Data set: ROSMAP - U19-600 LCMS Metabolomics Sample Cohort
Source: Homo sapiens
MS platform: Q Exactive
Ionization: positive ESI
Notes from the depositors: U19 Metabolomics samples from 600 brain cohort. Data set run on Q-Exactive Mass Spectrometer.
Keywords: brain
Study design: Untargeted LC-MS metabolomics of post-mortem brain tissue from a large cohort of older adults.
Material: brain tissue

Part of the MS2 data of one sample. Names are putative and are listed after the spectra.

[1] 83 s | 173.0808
- s (>33%): 81.0704 [C6H9+], 109.0650 [C7H9O+], 137.0596 [C8H9O2+]
- m (8-33%): 67.0549 [C5H7+], 85.0653 [C5H9O+], 93.0701 [C7H9+], 95.0496 [C6H7O+], 95.0858 [C7H11+], 97.0652 [C6H9O+], 100.1125, 110.0684, 111.0443 [C6H7O2+], 127.0754 [C7H11O2+], 138.0630, 149.9402, 149.9611, 155.0701 [C8H11O3+], 155.1065, 156.1382, 173.0808 [precursor]
- w (<8%): 55.0550 [C4H7+], 82.0737, 83.0497 [C5H7O+], 85.0289 [C4H5O2+], 91.0546 [C7H7+], 99.0444 [C5H7O2+], 109.1014, 111.0807 [C7H11O+], 126.9555, 128.1434, 130.9665, 131.9299, 131.9508, 139.0753, 148.9769, 150.0139
[2] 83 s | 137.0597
- s (>33%): 81.0704 [C6H9+], 109.0650 [C7H9O+], 128.9508, 137.0596 [precursor]
- m (8-33%): 55.9351, 67.0549 [C5H7+], 72.9378, 79.0547 [C6H7+], 91.0546 [C7H7+], 93.0702 [C7H9+], 110.0684, 113.9639, 114.9713, 119.0492 [C8H7O+]
- w (<8%): 65.8995, 88.9688, 92.0578, 95.0494 [C6H7O+], 97.0652, 108.0811, 113.9601, 118.9633, 128.8953
[3] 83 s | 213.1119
- s (>33%): 107.0858 [C8H11+], 149.0959 [C10H13O+], 151.0753 [C9H11O2+], 169.0858 [C9H13O3+], 195.1014 [C11H15O3+]
- m (8-33%): 88.0761, 93.0703 [C7H9+], 105.0702 [C8H9+], 109.0651 [C7H9O+], 121.1013 [C9H13+], 123.0805 [C8H11O+], 131.0854 [C10H11+], 133.1012 [C10H13+], 135.0804 [C9H11O+], 153.0909 [C9H13O2+], 170.0892, 177.0908 [C11H13O2+], 196.1046, 213.1099
- w (<8%): 81.0703, 95.0496, 108.0891, 133.0645 [C9H9O+], 135.0440 [C8H7O2+], 136.0838, 137.0596, 150.0993, 152.0789, 159.0803 [C11H11O+], 167.0694, 170.1171, 172.9520
[4] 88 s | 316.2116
- s (>33%): 216.1228 [C10H18NO4+], 316.2115 [precursor]
- m (8-33%): 74.0970 [C4H12N+], 87.0446 [C4H7O2+], 159.0651 [C7H11O4+], 176.0917 [C7H14NO4+], 217.1263
- w (<8%): 57.0708 [C4H9+], 70.0657 [C4H8N+], 78.0690, 123.1168 [C9H15+], 139.0389 [C7H7O3+], 193.8649
[5] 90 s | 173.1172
- s (>33%): 95.0860 [C7H11+], 97.0652 [C6H9O+], 99.0444 [C5H7O2+], 155.1066 [C9H15O2+]
- m (8-33%): 67.0548 [C5H7+], 71.0498 [C4H7O+], 72.9378, 81.0705 [C6H9+], 85.0653 [C5H9O+], 90.9037, 90.9482, 93.0702 [C7H9+], 95.0496 [C6H7O+], 98.0684, 100.1125, 101.1157, 109.0652 [C7H9O+], 109.1014 [C8H13+], 122.0192, 126.9555, 127.0755 [C7H11O2+], 128.1434, 131.9298, 137.0598, 137.0961 [C9H13O+], 139.0754 [C8H11O2+], 149.9403, 149.9612, 150.0143
- w (<8%): 83.0496 [C5H7O+], 86.0970, 119.0856 [C9H11+], 126.9721, 132.0037, 154.9668, 156.1100

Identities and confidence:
1 (173.0808): Composition C8H13O4+; not identified further.
2 (137.0597): Composition C8H9O2+; not identified further.
3 (213.1119): C11H17O4+; most likely C11H16O4 as [M+H]+. No structure assigned.
Candidates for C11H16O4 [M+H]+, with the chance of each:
0.14 Piterrione D, CC(=O)CCC1=C(CC(C)O)C(=O)OC1
0.04 6,7-dihydroxy-2-propyl-2,4-octadien-4-olide, CCCC1=CC(=CC(O)C(C)O)OC1=O
0.82 something else
4 (316.2116): C16H30NO5+; most likely C16H29NO5 as [M+H]+. No structure assigned.
Candidates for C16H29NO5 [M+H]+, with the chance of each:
0.21 COC(=O)CCC(=O)OCCN1C(C)(C)CC(O)CC1(C)C
0.06 CC1(C)CC(O)CC(C)(C)N1CCOC(=O)CCCC(=O)O (in silico)
0.05 C=C(CC(=O)OC)OOCCN1C(C)(C)CC(O)CC1(C)C
0.04 COC(=O)CCC(=O)OCCN1C(C)(C)CCC(O)C1(C)C
0.64 something else
5 (173.1172): Composition C9H17O3+; not identified further.
